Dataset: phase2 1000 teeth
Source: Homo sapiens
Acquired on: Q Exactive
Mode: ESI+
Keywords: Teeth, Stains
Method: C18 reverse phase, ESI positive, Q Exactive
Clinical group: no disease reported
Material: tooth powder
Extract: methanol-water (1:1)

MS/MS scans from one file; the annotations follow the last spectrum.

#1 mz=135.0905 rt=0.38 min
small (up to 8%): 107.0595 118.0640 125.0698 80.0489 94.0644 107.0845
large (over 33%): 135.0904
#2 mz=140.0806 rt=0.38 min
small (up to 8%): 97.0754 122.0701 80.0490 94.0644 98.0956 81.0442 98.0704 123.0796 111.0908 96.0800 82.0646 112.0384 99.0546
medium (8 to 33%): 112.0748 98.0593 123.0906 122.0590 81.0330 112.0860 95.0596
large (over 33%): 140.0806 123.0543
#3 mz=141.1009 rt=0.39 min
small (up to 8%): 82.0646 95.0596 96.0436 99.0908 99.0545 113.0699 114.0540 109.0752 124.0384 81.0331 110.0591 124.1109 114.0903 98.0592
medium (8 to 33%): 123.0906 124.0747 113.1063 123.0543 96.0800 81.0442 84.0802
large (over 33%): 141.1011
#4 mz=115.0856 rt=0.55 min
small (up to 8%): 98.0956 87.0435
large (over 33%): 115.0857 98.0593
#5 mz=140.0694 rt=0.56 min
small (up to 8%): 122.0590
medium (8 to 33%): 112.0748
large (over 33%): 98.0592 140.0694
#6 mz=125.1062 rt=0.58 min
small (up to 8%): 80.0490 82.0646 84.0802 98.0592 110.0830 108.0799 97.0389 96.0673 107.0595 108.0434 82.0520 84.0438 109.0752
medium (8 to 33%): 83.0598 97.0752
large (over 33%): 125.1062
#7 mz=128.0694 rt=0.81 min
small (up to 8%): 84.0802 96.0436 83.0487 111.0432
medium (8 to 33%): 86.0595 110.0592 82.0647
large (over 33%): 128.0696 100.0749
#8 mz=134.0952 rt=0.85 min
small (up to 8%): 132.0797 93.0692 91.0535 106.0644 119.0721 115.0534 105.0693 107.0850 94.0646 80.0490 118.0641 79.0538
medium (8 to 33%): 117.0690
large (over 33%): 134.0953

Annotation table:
1 (135.0905): Ion formula C8H11N2+; adduct and structure open. Estimated probability 1.00.
Peak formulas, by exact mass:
  135.0904 C8H11N2+ (precursor)
  118.0640 C8H8N+ (NH3 lost)
  107.0595 C6H7N2+ (C2H4 lost)
  94.0644 C6H8N+ (C2H3N lost)
  80.0489 C5H6N+ (C3H5N lost)
2 (140.0806): Ion formula C6H10N3O+; adduct and structure open.
Peak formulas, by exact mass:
  140.0806 C6H10N3O+ (precursor)
  123.0543 C6H7N2O+ (NH3 lost)
  122.0701 C6H8N3+ (H2O lost)
  112.0860 C5H10N3+ (CO lost)
  99.0546 C4H7N2O+ (C2H3N lost)
  98.0704 C4H8N3+ (C2H2O lost)
  98.0593 C5H8NO+ (CH2N2 lost)
  97.0754 C5H9N2+ (HNCO lost)
  95.0596 C5H7N2+ (CH3NO lost)
  82.0646 C5H8N+ (CH2N2O lost)
  81.0442 C4H5N2+ (C2H5NO lost)
  81.0330 C5H5O+ (CH5N3 lost)
  80.0490 C5H6N+ (CH4N2O lost)
3 (141.1009): Ion formula C7H13N2O+; adduct and structure open. Estimated probability 0.99.
Peak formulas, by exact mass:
  141.1011 C7H13N2O+ (precursor)
  124.0747 C7H10NO+ (NH3 lost)
  123.0906 C7H11N2+ (H2O lost)
  114.0903 C6H12NO+ (HCN lost)
  113.1063 C6H13N2+ (CO lost)
  113.0699 C5H9N2O+ (C2H4 lost)
  110.0591 C6H8NO+ (CH5N lost)
  109.0752 C6H9N2+ (CH4O lost)
  99.0908 C5H11N2+ (C2H2O lost)
  99.0545 C4H7N2O+ (C3H6 lost)
  98.0592 C5H8NO+ (C2H5N lost)
  96.0800 C6H10N+ (CH3NO lost)
  96.0436 C5H6NO+ (C2H7N lost)
  95.0596 C5H7N2+ (C2H6O lost)
  84.0802 C5H10N+ (C2H3NO lost)
  82.0646 C5H8N+ (C2H5NO lost)
  81.0442 C4H5N2+ (C3H8O lost)
  81.0331 C5H5O+ (C2H8N2 lost)
4 (115.0856): Ion formula C5H11N2O+; adduct and structure open.
Peak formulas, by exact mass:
  115.0857 C5H11N2O+ (precursor)
  98.0593 C5H8NO+ (NH3 lost)
5 (140.0694): Ion formula C7H10NO2+; adduct and structure open.
Peak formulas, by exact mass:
  140.0694 C7H10NO2+ (precursor)
  122.0590 C7H8NO+ (H2O lost)
  112.0748 C6H10NO+ (CO lost)
  98.0592 C5H8NO+ (C2H2O lost)
6 (125.1062): Ion formula C7H13N2+; adduct and structure open. Estimated probability 1.00.
Peak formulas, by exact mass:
  125.1062 C7H13N2+ (precursor)
  109.0752 C6H9N2+ (CH4 lost)
  108.0799 C7H10N+ (NH3 lost)
  97.0752 C5H9N2+ (C2H4 lost)
  84.0802 C5H10N+ (C2H3N lost)
  83.0598 C4H7N2+ (C3H6 lost)
  82.0646 C5H8N+ (C2H5N lost)
  80.0490 C5H6N+ (C2H7N lost)
7 (128.0694): Ion formula C6H10NO2+; adduct and structure open.
Peak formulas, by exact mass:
  128.0696 C6H10NO2+ (precursor)
  111.0432 C6H7O2+ (NH3 lost)
  110.0592 C6H8NO+ (H2O lost)
  100.0749 C5H10NO+ (CO lost)
  96.0436 C5H6NO+ (CH4O lost)
  86.0595 C4H8NO+ (C2H2O lost)
  84.0802 C5H10N+ (CO2 lost)
  83.0487 C5H7O+ (CH3NO lost)
  82.0647 C5H8N+ (CH2O2 lost)
8 (134.0952): Ion formula C9H12N+; adduct and structure open.
Peak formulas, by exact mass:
  134.0953 C9H12N+ (precursor)
  118.0641 C8H8N+ (CH4 lost)
  117.0690 C9H9+ (NH3 lost)
  107.0850 C8H11+ (HCN lost)
  106.0644 C7H8N+ (C2H4 lost)
  105.0693 C8H9+ (CH3N lost)
  94.0646 C6H8N+ (C3H4 lost)
  93.0692 C7H9+ (C2H3N lost)
  91.0535 C7H7+ (C2H5N lost)
  80.0490 C5H6N+ (C4H6 lost)
  79.0538 C6H7+ (C3H5N lost)
